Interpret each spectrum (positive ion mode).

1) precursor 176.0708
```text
- 176.0707, 999 C10H10NO2+ (precursor)
- 159.0681, 713
- 130.0655, 300 C9H8N+ (loss of CH2O2)
- 160.0709, 138
- 120.0457, 127 C7H6NO+ (loss of C3H4O)
- 158.0569, 94
- 134.0622, 62
- 131.0693, 60
- 144.0447, 56 C9H6NO+ (loss of CH4O)
- 103.0560, 41 C8H7+ (loss of C2H3NO2)
- 118.0666, 41 C8H8N+ (loss of C2H2O2)
```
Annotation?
C10H10NO2+; most likely C10H9NO2 as [M+H]+. No structure assigned. Class: Quinolines and derivatives. Estimated probability 0.98. tR 3.6 min.
Ranked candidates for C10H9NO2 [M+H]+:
  1-hydroxy-2-methylquinolin-4-one, Cc1cc(=O)c2ccccc2n1O 0.46
  other 0.54

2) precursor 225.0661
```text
- 179.0611, 999 C12H7N2+ (loss of CH2O2)
- 207.0554, 799 C13H7N2O+ (loss of H2O)
- 225.0648, 281 C13H9N2O2+ (precursor)
- 180.0653, 160
- 208.0611, 101
- 152.0499, 79 C11H6N+ (loss of C2H3NO2)
- 153.0448, 75
- 197.0694, 42 C12H9N2O+ (loss of CO)
- 198.0751, 37
```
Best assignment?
C13H8N2O2, seen as [M+H]+. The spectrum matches phenazine-1-carboxylic acid, O=C(O)c1cccc2nc3ccccc3nc12 (MSI level 2). Class: Organoheterocyclic compounds > Diazanaphthalenes. tR 5.5 min.

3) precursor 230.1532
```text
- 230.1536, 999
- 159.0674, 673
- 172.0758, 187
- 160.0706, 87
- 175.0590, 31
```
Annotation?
C15H20NO+; most likely C15H19NO as [M+H]+. No structure assigned. Class: Quinolines and derivatives. Estimated probability 0.99. tR 5.7 min.
Ranked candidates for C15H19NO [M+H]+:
  2-hexyl-1H-quinolin-4-one, CCCCCCc1cc(=O)c2ccccc2[nH]1 (in silico) 0.19
  2-(2,3-dimethylbutyl)quinoline-4-one, CC(C)C(C)Cc1cc(=O)c2ccccc2[nH]1 0.07
  other 0.74

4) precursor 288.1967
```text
- 288.1968, 999 C18H26NO2+ (precursor)
- 270.1863, 853 C18H24NO+ (loss of H2O)
- 159.0687, 663
- 160.0740, 166
- 172.0752, 154
- 271.1898, 126
- 186.0925, 71
- 173.0824, 61
- 184.0751, 54
- 185.0815, 52
- 198.0889, 42
- 200.1058, 37 C13H14NO+ (loss of C5H12O)
- 158.0585, 36
- 199.0978, 35
- 286.1812, 23
- 272.1902, 22
- 214.1223, 20
- 132.0814, 19
- 187.0934, 19
- 201.1141, 18
```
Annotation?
Composition C18H26NO2+; not identified further. Class: Quinolines and derivatives. Estimated probability 1.00. tR 6.0 min.

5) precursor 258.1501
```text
- 258.1501, 999 C16H20NO2+ (precursor)
- 198.0914, 340 C13H12NO+ (loss of C3H8O)
- 184.0771, 181 C12H10NO+ (loss of C4H10O)
- 186.0567, 87 C11H8NO2+ (loss of C5H12)
- 199.0952, 78
- 159.0699, 78
- 175.0630, 70
- 162.0556, 56 C9H8NO2+ (loss of C7H12)
- 172.0759, 53
- 168.0789, 46
- 183.0697, 43
- 146.0607, 41 C9H8NO+ (loss of C7H12O)
- 185.0844, 40
- 212.1067, 38 C14H14NO+ (loss of C2H6O)
- 186.0879, 35
- 160.0745, 33
- 130.0681, 32
- 240.1428, 32
- 173.0770, 31
- 177.0428, 31
- 197.0823, 31
- 158.0595, 30 C10H8NO+ (loss of C6H12O)
```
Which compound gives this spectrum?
Formula C16H19NO2 ([M+H]+), rings plus double bonds: 8. No structure assigned. tR 6.0 min.

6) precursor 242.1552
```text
- 242.1554, 999 C16H20NO+ (precursor)
- 184.0773, 559 C12H10NO+ (loss of C4H10)
- 185.0835, 279
- 159.0686, 123
- 172.0757, 70
- 186.0896, 59
- 168.0814, 55
- 198.0920, 35 C13H12NO+ (loss of C3H8)
- 160.0732, 17
- 158.0613, 14 C10H8NO+ (loss of C6H12)
- 173.0821, 11
```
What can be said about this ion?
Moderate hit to 2-(hept-2-en-1-yl)quinolin-4(1H)-one, CCCCC=CCc1cc(=O)c2ccccc2[nH]1; C16H19NO as [M+H]+. The formula is firmer than the structure. Class: Organoheterocyclic compounds > Quinolines and derivatives. tR 6.1 min.

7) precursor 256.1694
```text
- 159.0686, 999
- 172.0759, 599
- 256.1700, 587 C17H22NO+ (precursor)
- 184.0750, 269 C12H10NO+ (loss of C5H12)
- 185.0829, 170
- 173.0829, 145
- 160.0728, 108
- 175.0620, 78
- 186.0902, 75
- 158.0592, 42 C10H8NO+ (loss of C7H14)
- 198.0949, 41
- 130.0649, 34
- 168.0824, 29
- 174.0874, 25
- 146.0621, 24
- 147.0692, 24
- 186.0549, 21
```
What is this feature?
Composition C17H22NO+; not identified further. Class: Quinolines and derivatives. Estimated probability 1.00. tR 6.7 min.

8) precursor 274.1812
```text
- 274.1811, 999 C17H24NO2+ (precursor)
- 159.0689, 310
- 162.0555, 96 C9H8NO2+ (loss of C8H16)
- 186.0928, 76
- 172.0771, 64
- 160.0709, 47
- 187.0937, 37
- 176.0685, 28
- 272.2030, 23
- 130.0641, 22 C9H8N+ (loss of C8H16O2)
- 175.0621, 19
- 145.0464, 19
- 173.0789, 19
- 211.9846, 18
- 256.1703, 18 C17H22NO+ (loss of H2O)
- 163.0573, 18
- 144.0431, 17 C9H6NO+ (loss of C8H18O)
- 146.0574, 16
- 188.0656, 16
- 158.0602, 15 C10H8NO+ (loss of C7H16O)
```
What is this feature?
C17H24NO2+; most likely C17H23NO2 as [M+H]+. No structure assigned. Class: Quinolines and derivatives. Estimated probability 0.98. tR 6.8 min.
Ranked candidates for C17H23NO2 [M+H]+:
  2-n-octyl-4-hydroxyquinoline N-oxide, CCCCCCCCc1cc(O)c2ccccc2[n+]1[O-] 0.48
  2-heptyl-1-methoxy-4(1H)-quinolinone, CCCCCCCc1cc(=O)c2ccccc2n1OC 0.05
  other 0.47

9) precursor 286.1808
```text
- 286.1810, 999 C18H24NO2+ (precursor)
- 184.0760, 206 C12H10NO+ (loss of C6H14O)
- 198.0907, 170 C13H12NO+ (loss of C5H12O)
- 159.0676, 155
- 284.2003, 72
- 172.0757, 68
- 158.0593, 67 C10H8NO+ (loss of C8H16O)
- 183.0687, 51
- 186.0553, 47 C11H8NO2+ (loss of C7H16)
- 212.1071, 43 C14H14NO+ (loss of C4H10O)
- 185.0824, 41
- 160.0729, 40
- 199.0948, 40
- 162.0549, 34 C9H8NO2+ (loss of C9H16)
- 146.0603, 33 C9H8NO+ (loss of C9H16O)
- 240.1383, 30 C16H18NO+ (loss of C2H6O)
- 174.0542, 28 C10H8NO2+ from *c1c(C)c(O)c2ccccc2[n+]1[O-]
- 173.0843, 27
- 226.1225, 27 C15H16NO+ (loss of C3H8O)
- 171.0678, 26
- 175.0615, 25
- 186.0905, 24
```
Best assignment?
C18H23NO2, [M+H]+, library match (level 2). SMILES CCCCCC=CCc1c(C)c(O)c2ccccc2[n+]1[O-]. tR 7.0 min.

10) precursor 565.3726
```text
- 294.1815, 999 C18H25NNaO+
- 292.1655, 386 C18H23NNaO+
- 295.1870, 276
- 293.1690, 115
- 565.3754, 62 C36H50N2NaO2+ (precursor)
- 272.1977, 54 C16H27NNaO+
- 313.1971, 52 C24H25+
- 158.9673, 49
- 294.9431, 48
- 312.1873, 47
- 563.3589, 42
- 296.1923, 40
- 226.9581, 40
```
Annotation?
Composition C36H50N2NaO2+; not identified further. Estimated probability 0.98. tR 7.2 min.

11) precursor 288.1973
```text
- 288.1972, 999 C18H26NO2+ (precursor)
- 159.0686, 309
- 162.0547, 79 C9H8NO2+ (loss of C9H18)
- 186.0919, 71
- 172.0757, 62
- 160.0715, 33
- 158.0596, 19 C10H8NO+ (loss of C8H18O)
- 175.0628, 19
- 144.0449, 18 C9H6NO+ (loss of C9H20O)
- 173.0811, 18
- 187.0960, 16
- 200.1076, 15 C13H14NO+ (loss of C5H12O)
- 270.1841, 12
- 214.1211, 11
- 130.0645, 11
- 163.0575, 8
- 242.1516, 7
- 228.1375, 6
```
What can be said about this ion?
Composition C18H26NO2+; not identified further. Class: Quinolines and derivatives. Estimated probability 1.00. tR 7.2 min.

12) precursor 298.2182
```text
- 298.2185, 999 C20H28NO+ (precursor)
- 159.0692, 346
- 172.0769, 275
- 296.2016, 98
- 173.0828, 76
- 184.0756, 53 C12H10NO+ (loss of C8H18)
- 160.0739, 45
- 186.0912, 40
- 185.0827, 35
- 198.0914, 17 C13H12NO+ (loss of C7H16)
- 210.0925, 14
- 158.0605, 14 C10H8NO+ (loss of C10H20)
- 199.0977, 13
- 183.0685, 9
- 200.1078, 8 C13H14NO+ (loss of C7H14)
- 212.1084, 8
- 214.1228, 8 C14H16NO+ (loss of C6H12)
- 174.0856, 7
```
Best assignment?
C20H27NO, [M+H]+: CCCCCCCCC=CCc1cc(=O)c2ccccc2[nH]1 or an isomer (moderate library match). Chain, branch and double-bond positions are not determined. tR 7.5 min.

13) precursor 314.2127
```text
- 314.2127, 999 C20H28NO2+ (precursor)
- 159.0683, 203
- 172.0764, 124
- 175.0627, 65
- 158.0599, 46 C10H8NO+ (loss of C10H20O)
- 198.0919, 46 C13H12NO+ (loss of C7H16O)
- 160.0744, 45
- 162.0556, 44 C9H8NO2+ (loss of C11H20)
- 184.0769, 43 C12H10NO+ (loss of C8H18O)
- 173.0816, 27
- 132.0434, 27 C8H6NO+ (loss of C12H22O)
- 186.0912, 22
- 216.1004, 20 C13H14NO2+ (loss of C7H14)
- 210.0909, 19
- 296.2004, 19 C20H26NO+ (loss of H2O)
- 146.0585, 18 C9H8NO+ (loss of C11H20O)
- 188.0724, 16 C11H10NO2+ (loss of C9H18)
- 174.0544, 15 C10H8NO2+ (loss of C10H20)
- 130.0661, 15 C9H8N+ (loss of C11H20O2)
- 212.1087, 14 C14H14NO+ (loss of C6H14O)
- 196.0719, 13
- 197.0889, 13
```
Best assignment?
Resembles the [M+H]+ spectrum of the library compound (CCCCCC=CCc1c(C)c(O)c2ccccc2[n+]1[O-], m/z 286.1802); the precursor differs by +C2H4. Formula C20H27NO2, [M+H]+. The link is tentative. tR 7.6 min.

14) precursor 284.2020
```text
- 284.2018, 999 C19H26NO+ (precursor)
- 159.0683, 285
- 184.0760, 240 C12H10NO+ (loss of C7H16)
- 185.0840, 236
- 172.0767, 155
- 186.0905, 72
- 198.0909, 56 C13H12NO+ (loss of C6H14)
- 173.0822, 49
- 175.0656, 41
- 160.0754, 35
- 168.0862, 35
- 187.0945, 32
- 186.0499, 29
- 170.0611, 19 C11H8NO+ (loss of C8H18)
- 188.0703, 18
```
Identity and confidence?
Formula C19H25NO ([M+H]+), rings plus double bonds: 8. No structure assigned. tR 7.6 min.

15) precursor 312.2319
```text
- 312.2314, 999 C21H30NO+ (precursor)
- 159.0674, 258
- 172.0753, 213
- 186.0905, 67
- 160.0738, 65
- 199.0992, 36
- 310.2142, 36
- 173.0807, 30
- 198.0895, 27 C13H12NO+ (loss of C8H18)
- 185.0834, 23
- 184.0731, 22
- 200.1069, 15 C13H14NO+ (loss of C8H16)
- 130.0644, 12 C9H8N+ (loss of C12H22O)
- 158.0593, 12 C10H8NO+ (loss of C11H22)
- 174.0858, 12
- 228.1362, 10
- 214.1227, 10
- 197.0833, 10
- 144.0443, 9
- 224.1039, 9
- 187.0950, 9
- 310.1737, 8
```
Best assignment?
C21H30NO+; most likely C21H29NO as [M+H]+. No structure assigned. Class: Quinolines and derivatives. Estimated probability 0.96. tR 8.0 min.
Ranked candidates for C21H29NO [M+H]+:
  2-(3'-(2'-hexylcyclopropyl)propyl)-4-hydroxyquinoline, CCCCCCC1CC1CCCc1cc(=O)c2ccccc2[nH]1 0.08
  CCCCCCCCCC=CCc1cc(=O)c2ccccc2[nH]1 (in silico) 0.07
  other 0.85

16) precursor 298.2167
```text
- 298.2166, 999 C20H28NO+ (precursor)
- 184.0754, 233 C12H10NO+ (loss of C8H18)
- 185.0829, 228
- 159.0678, 141
- 172.0755, 97
- 186.0891, 66
- 168.0795, 31 C12H10N+ (loss of C8H18O)
- 173.0808, 24
- 160.0737, 17
- 198.0908, 14 C13H12NO+ (loss of C7H16)
- 187.0926, 8
- 214.1232, 7
- 130.0634, 7
- 228.1360, 5
```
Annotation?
The ion is best explained as C20H28NO+. tR 8.1 min.

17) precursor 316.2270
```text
- 316.2272, 999 C20H30NO2+ (precursor)
- 159.0685, 233
- 175.0622, 71
- 162.0556, 70 C9H8NO2+ (loss of C11H22)
- 314.2141, 67
- 186.0931, 54
- 172.0742, 51
- 298.2180, 33 C20H28NO+ (loss of H2O)
- 144.0458, 27 C9H6NO+ (loss of C11H24O)
- 173.0797, 25
- 188.0723, 24 C11H10NO2+ (loss of C9H20)
- 158.0585, 23
- 163.0569, 23
```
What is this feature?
C20H30NO2+; most likely C20H29NO2 as [M+H]+. No structure assigned. Class: Quinolines and derivatives. Estimated probability 0.98. tR 8.1 min.
Ranked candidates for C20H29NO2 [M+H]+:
  CCCCCCCCCCCc1cc(O)c2ccccc2[n+]1[O-] (in silico) 0.13
  other 0.87

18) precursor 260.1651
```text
- 260.1658, 999 C16H22NO2+ (precursor)
- 175.0645, 400
- 147.0690, 85
- 188.0718, 67 C11H10NO2+ (loss of C5H12)
- 146.0617, 59 C9H8NO+ (loss of C7H14O)
- 176.0716, 55 C10H10NO2+ (loss of C6H12)
- 258.1457, 45
- 190.0916, 38
- 186.0577, 36
- 189.0732, 28
- 187.0669, 25
```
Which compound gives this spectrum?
C16H22NO2+; most likely C16H21NO2 as [M+H]+. No structure assigned. Estimated probability 0.79. tR 8.4 min.
Ranked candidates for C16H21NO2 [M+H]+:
  2-heptyl-3-hydroxy-4(1H)-Quinolone, CCCCCCCc1nc2ccccc2c(O)c1O 0.39
  other 0.61

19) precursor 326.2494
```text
- 326.2491, 999 C22H32NO+ (precursor)
- 172.0766, 232
- 159.0683, 120
- 324.2320, 94
- 173.0814, 37
- 198.0909, 32 C13H12NO+ (loss of C9H20)
- 160.0739, 28
- 184.0754, 23 C12H10NO+ (loss of C10H22)
- 186.0907, 21
- 185.0825, 14
- 200.1073, 14 C13H14NO+ (loss of C9H18)
- 199.0973, 10
- 214.1220, 8
- 212.1039, 5
- 158.0596, 5
- 242.1536, 5
```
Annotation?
C22H32NO+; most likely C22H31NO as [M+H]+. No structure assigned. Class: Quinolines and derivatives. Estimated probability 0.97. tR 8.4 min.
Ranked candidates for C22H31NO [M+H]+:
  2-[(E)-tridec-4-enyl]-1H-quinolin-4-one, CCCCCCCCC=CCCCc1cc(=O)c2ccccc2[nH]1 0.30
  other 0.70

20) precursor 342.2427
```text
- 342.2421, 999 C22H32NO2+ (precursor)
- 159.0697, 224
- 172.0746, 156
- 198.0885, 86
- 162.0554, 82 C9H8NO2+ (loss of C13H24)
- 244.1347, 63 C15H18NO2+ (loss of C7H14)
- 175.0665, 59
- 173.0801, 58
- 184.0738, 58
- 324.2288, 57
- 160.0716, 54
- 158.0601, 50 C10H8NO+ (loss of C12H24O)
```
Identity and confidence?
C22H32NO2+; most likely C22H31NO2 as [M+H]+. No structure assigned. Class: Quinolines and derivatives. Estimated probability 0.94. tR 8.4 min.
Ranked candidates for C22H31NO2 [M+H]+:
  CCCCC=CCCCCCCCc1cc(O)c2ccccc2[n+]1[O-] (in silico) 0.14
  other 0.86

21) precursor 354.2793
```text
- 354.2793, 999 C24H36NO+ (precursor)
- 172.0754, 142
- 159.0678, 97
- 173.0811, 41
- 186.0910, 22
- 214.1205, 16
- 352.2642, 16
- 160.0703, 15
- 228.1374, 13 C15H18NO+ (loss of C9H18)
- 187.0969, 8
- 184.0760, 8 C12H10NO+ (loss of C12H26)
- 198.0907, 7 C13H12NO+ (loss of C11H24)
- 174.0836, 7
```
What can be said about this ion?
C24H36NO+; most likely C24H35NO as [M+H]+. No structure assigned. Class: Quinolines and derivatives. Estimated probability 0.98. tR 9.3 min.
Ranked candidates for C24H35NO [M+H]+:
  CCCCCCCCC=CCCCCCc1cc(=O)c2ccccc2[nH]1 (in silico) 0.12
  other 0.88

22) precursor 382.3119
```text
- 382.3120, 999 C26H40NO+ (precursor)
- 172.0752, 122
- 159.0696, 53
- 173.0826, 38
- 228.1390, 35 C15H18NO+ (loss of C11H22)
- 186.0909, 30
- 380.2901, 30
- 214.1251, 28 C14H16NO+ (loss of C12H24)
```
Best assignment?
C26H40NO+; most likely C26H39NO as [M+H]+. No structure assigned. Class: Quinolines and derivatives. Estimated probability 0.98. tR 10.2 min.
Ranked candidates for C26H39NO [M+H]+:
  CCCCCCC=CCCCCCCCCCc1cc(=O)c2ccccc2[nH]1 (in silico) 0.13
  other 0.87

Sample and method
Source given for the study: Mus musculus
Mass spectrometer: maXis 4G
Sample: material: microbial isolate extract
Dataset: Subset of metabolome from diseased human lung for protocol example
